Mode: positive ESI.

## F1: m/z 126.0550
over 30%: 108.0444 [C6H6NO+], 126.0550 [C6H8NO2+ (precursor)] | 10 to 30%: 80.0497 [C5H6N+], 84.9598, 109.0285 [C6H5O2+] | up to 10%: 81.0337 [C5H5O+], 102.9703, 107.0604, 109.0478
ID: Ion formula C6H8NO2+; adduct and structure open. Retention time: 0.1 min.

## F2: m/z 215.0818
over 30%: 80.0498 [C5H6N+], 81.0337 [C5H5O+], 215.0819 [C12H11N2O2+ (precursor)] | 10 to 30%: 188.0708 [C11H10NO2+] | up to 10%: 80.9481, 82.0370, 84.9598, 85.0649, 94.0653 [C6H8N+], 95.0492 [C6H7O+], 109.0287 [C6H5O2+], 111.0443 [C6H7O2+], 127.0038, 137.0710, 151.0755, 155.0704, 158.9276, 159.0914 [C10H11N2+], 160.0760, 173.0809, 175.0867, 186.0789, 187.0869 [C11H11N2O+], 189.1024, 197.0708 [C12H9N2O+], 198.1030, 199.0867, 199.0960
ID: Ion formula C12H11N2O2+; adduct and structure open. Retention time: 0.1 min.

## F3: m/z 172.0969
over 30%: 100.1122 [C6H14N+], 109.1012, 126.0551 [C6H8NO2+], 127.0391 [C6H7O3+], 130.9666, 138.0551 [C7H8NO2+], 148.9772, 172.0969 [C8H14NO3+ (precursor)] | 10 to 30%: 67.0546 [C5H7+], 70.0654 [C4H8N+], 81.0701 [C6H9+], 84.0446 [C4H6NO+], 84.9599, 89.9401, 98.0601 [C5H8NO+], 99.0441 [C5H7O2+], 107.9506, 109.0285 [C6H5O2+], 110.0601 [C6H8NO+], 111.0441 [C6H7O2+], 125.9612, 126.0915 [C7H12NO+], 128.1435, 142.1465, 144.0657 [C6H10NO3+], 149.9406, 154.0500, 154.0864 [C8H12NO2+]
ID: Ion formula C8H14NO3+; adduct and structure open. Retention time: 0.1 min.

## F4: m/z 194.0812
over 30%: 89.0598 [C4H9O2+], 98.0601 [C5H8NO+], 135.0442 [C8H7O2+], 148.0759 [C9H10NO+], 176.0709 [C10H10NO2+], 194.0812 [C10H12NO3+ (precursor)] | 10 to 30%: 58.0657 [C3H8N+], 80.0497 [C5H6N+], 81.0336 [C5H5O+], 83.9299, 106.0652 [C7H8N+], 108.0444 [C6H6NO+], 122.0601 [C7H8NO+], 125.9642, 126.0552 [C6H8NO2+], 126.9722, 134.0601 [C8H8NO+], 136.0757 [C8H10NO+], 148.0394 [C8H6NO2+], 149.0599 [C9H9O2+], 149.0708, 149.0958, 150.0553 [C8H8NO2+], 150.0911 [C9H12NO+], 152.0707 [C8H10NO2+], 175.0866, 177.1025, 178.0864
ID: Ion formula C10H12NO3+; adduct and structure open. Retention time: 0.2 min.

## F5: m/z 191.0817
over 30%: 191.0815 [C10H11N2O2+ (precursor)] | 10 to 30%: 81.0337 [C5H5O+], 88.0758, 96.0444 [C5H6NO+], 108.0445 [C6H6NO+], 111.0441 [C6H7O2+], 122.0601 [C7H8NO+], 164.0708 [C9H10NO2+], 174.0553 [C10H8NO2+] | up to 10%: 58.0656, 73.0287 [C3H5O2+], 82.0655 [C5H8N+], 83.0493 [C5H7O+], 85.0286 [C4H5O2+], 95.0492 [C6H7O+], 97.0285 [C5H5O2+], 98.0600 [C5H8NO+], 118.0652 [C8H8N+], 126.0552 [C6H8NO2+], 146.0600 [C9H8NO+], 146.0966, 148.0629 [C8H8N2O+•], 150.0553 [C8H8NO2+], 163.0866 [C9H11N2O+], 164.1075, 172.0971, 173.0711 [C10H9N2O+], 174.0759
ID: Ion formula C10H11N2O2+; adduct and structure open. Retention time: 0.2 min.

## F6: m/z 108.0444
over 30%: 80.0497 [C5H6N+], 108.0444 [C6H6NO+ (precursor)] | 10 to 30%: 53.0392 [C4H5+], 81.0337 [C5H5O+], 82.0653 | up to 10%: 55.0184 [C3H3O+], 67.0546, 68.0135 [C3H2NO+], 68.0499, 79.0215, 81.0529, 81.0702, 86.0037, 86.9928, 87.0041, 88.0042, 96.0444, 100.0243, 105.0034
ID: Ion formula C6H6NO+; adduct and structure open. Retention time: 0.3 min.
Candidates, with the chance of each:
- 3-amino-4-hydroxycyclohexa-2,5-dien-1-one, NC1=CC(=O)C=CC1O as [M+H-H2O]+, p=9%
- Pyridine-3-carbaldehyde, O=Cc1cccnc1 as [M+H]+, p=5%
- not listed, p=86%

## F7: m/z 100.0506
over 30%: 73.0400 [C2H5N2O+], 100.0506 [C3H6N3O+ (precursor)] | 10 to 30%: 55.0548, 57.0452 [C2H5N2+], 83.0242 [C3H3N2O+], 83.0494, 88.0044 | up to 10%: 55.0184, 56.0136 [C2H2NO+], 56.0500, 56.9653, 59.0608, 59.9409, 60.0449 [C2H6NO+], 69.0338, 71.0495, 72.0447, 72.0559, 72.0811, 74.0433, 79.0181, 82.0653, 86.0038, 89.0021, 97.0097, 98.0074
ID: Ion C3H6N3O+, likely [M+H]+ of C3H5N3O; structure open. Retention time: 0.3 min.
Candidates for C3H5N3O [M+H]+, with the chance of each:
- cyanomethylurea, N#CCNC(N)=O, p=13%
- 5-amino-1H-imidazol-4-ol, Nc1[nH]cnc1O, p=7%
- N=C1OC(=N)C1N (in silico), p=6%
- 4-amino-1,3-dihydroimidazol-2-one, Nc1c[nH]c(=O)[nH]1, p=5%
- 2,5-dihydro-1H-1,3,5-triazin-6-one, O=C1NC=NCN1, p=5%
- not listed, p=64%

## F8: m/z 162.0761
over 30%: 60.0449 [C2H6NO+], 61.0289 [C2H5O2+], 69.0339 [C4H5O+], 73.0287 [C3H5O2+], 74.0603 [C3H8NO+], 84.9599, 85.0286 [C4H5O2+], 97.0285 [C5H5O2+], 99.0440 [C5H7O2+], 116.0706 [C5H10NO2+], 117.0547 [C5H9O3+], 132.0809, 134.0813 [C5H12NO3+], 144.0656 [C6H10NO3+], 162.0762 [C6H12NO4+ (precursor)] | 10 to 30%: 57.0340 [C3H5O+], 80.0498 [C5H6N+], 84.0445 [C4H6NO+], 96.0444 [C5H6NO+], 98.0601 [C5H8NO+], 100.0758 [C5H10NO+], 106.0651, 114.9563, 115.9543, 116.9721, 117.9799, 126.0550 [C6H8NO2+], 145.0497 [C6H9O4+]
ID: Ion formula C6H12NO4+; adduct and structure open. Retention time: 0.3 min.

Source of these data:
Instrument: Q Exactive
Sample metadata: run type: pooled QC; method: pooled QC mix
